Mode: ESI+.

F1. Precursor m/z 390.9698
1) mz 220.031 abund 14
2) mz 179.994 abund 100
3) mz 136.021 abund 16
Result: Not annotated. Retention time: 5.7 min.

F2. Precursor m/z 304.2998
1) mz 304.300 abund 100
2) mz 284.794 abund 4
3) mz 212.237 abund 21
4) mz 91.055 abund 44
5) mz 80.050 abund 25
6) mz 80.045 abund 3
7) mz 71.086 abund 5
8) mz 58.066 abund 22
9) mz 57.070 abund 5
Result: [M]+ of C21H38N: Benzododecinium, CCCCCCCCCCCC[N+](C)(C)Cc1ccccc1, or an isomer much like it. Likely class: Benzene and substituted derivatives. Confidence 0.93. Retention time: 5.7 min.
Chance of each structure for C21H38N [M]+: Benzododecinium, CCCCCCCCCCCC[N+](C)(C)Cc1ccccc1 (0.93); none of these (0.07)
Peak formulas, by exact mass: 57.070 C4H9+; 58.066 C3H8N+; 71.086 C5H11+; 80.050 C5H6N+; 91.055 C7H7+; 212.237 C14H30N+; 304.300 C21H38N+ (precursor)

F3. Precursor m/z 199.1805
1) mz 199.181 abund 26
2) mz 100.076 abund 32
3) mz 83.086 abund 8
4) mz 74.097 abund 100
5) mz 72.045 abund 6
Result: C11H23N2O+; most likely C11H22N2O as [M+H]+. No structure assigned. Likely class: Organic carbonic acids and derivatives. Confidence 0.96. Retention time: 5.7 min.
Chance of each structure for C11H22N2O [M+H]+: 3-cyclohexyl-1,1-diethylurea, CCN(CC)C(=O)NC1CCCCC1 (0.20); none of these (0.80)
Peak formulas, by exact mass: 72.045 C3H6NO+; 74.097 C4H12N+; 83.086 C6H11+; 100.076 C5H10NO+; 199.181 C11H23N2O+ (precursor)

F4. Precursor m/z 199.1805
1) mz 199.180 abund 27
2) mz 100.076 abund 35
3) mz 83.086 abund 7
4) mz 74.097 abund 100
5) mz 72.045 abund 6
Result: C11H23N2O+; most likely C11H22N2O as [M+H]+. No structure assigned. Likely class: Organic carbonic acids and derivatives. Confidence 0.96. Retention time: 5.6 min.
Chance of each structure for C11H22N2O [M+H]+: 3-cyclohexyl-1,1-diethylurea, CCN(CC)C(=O)NC1CCCCC1 (0.20); none of these (0.80)
Peak formulas, by exact mass: 72.045 C3H6NO+; 74.097 C4H12N+; 83.086 C6H11+; 100.076 C5H10NO+; 199.180 C11H23N2O+ (precursor)

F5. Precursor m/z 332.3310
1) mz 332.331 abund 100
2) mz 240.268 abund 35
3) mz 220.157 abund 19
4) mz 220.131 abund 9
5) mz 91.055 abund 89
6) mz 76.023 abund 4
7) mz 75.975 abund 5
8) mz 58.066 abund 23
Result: [M]+ of C23H42N: Benzyl-dimethyl-tetradecylammonium, CCCCCCCCCCCCCC[N+](C)(C)Cc1ccccc1, or an isomer much like it. Likely class: Benzene and substituted derivatives. Confidence 0.94. Retention time: 5.7 min.
Chance of each structure for C23H42N [M]+: Benzyl-dimethyl-tetradecylammonium, CCCCCCCCCCCCCC[N+](C)(C)Cc1ccccc1 (0.94); none of these (0.06)
Peak formulas, by exact mass: 58.066 C3H8N+; 91.055 C7H7+; 240.268 C16H34N+; 332.331 C23H42N+ (precursor)

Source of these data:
The study covers: Botrytis cinerea, Bacillus subtilis
Instrument: Q Exactive HF
Study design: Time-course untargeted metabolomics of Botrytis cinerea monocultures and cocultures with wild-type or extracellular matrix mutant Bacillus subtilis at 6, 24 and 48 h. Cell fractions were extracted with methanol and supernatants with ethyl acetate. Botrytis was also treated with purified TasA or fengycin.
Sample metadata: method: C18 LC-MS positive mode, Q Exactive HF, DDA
Project: Botrytis-Bacillus - Interaction
Tags: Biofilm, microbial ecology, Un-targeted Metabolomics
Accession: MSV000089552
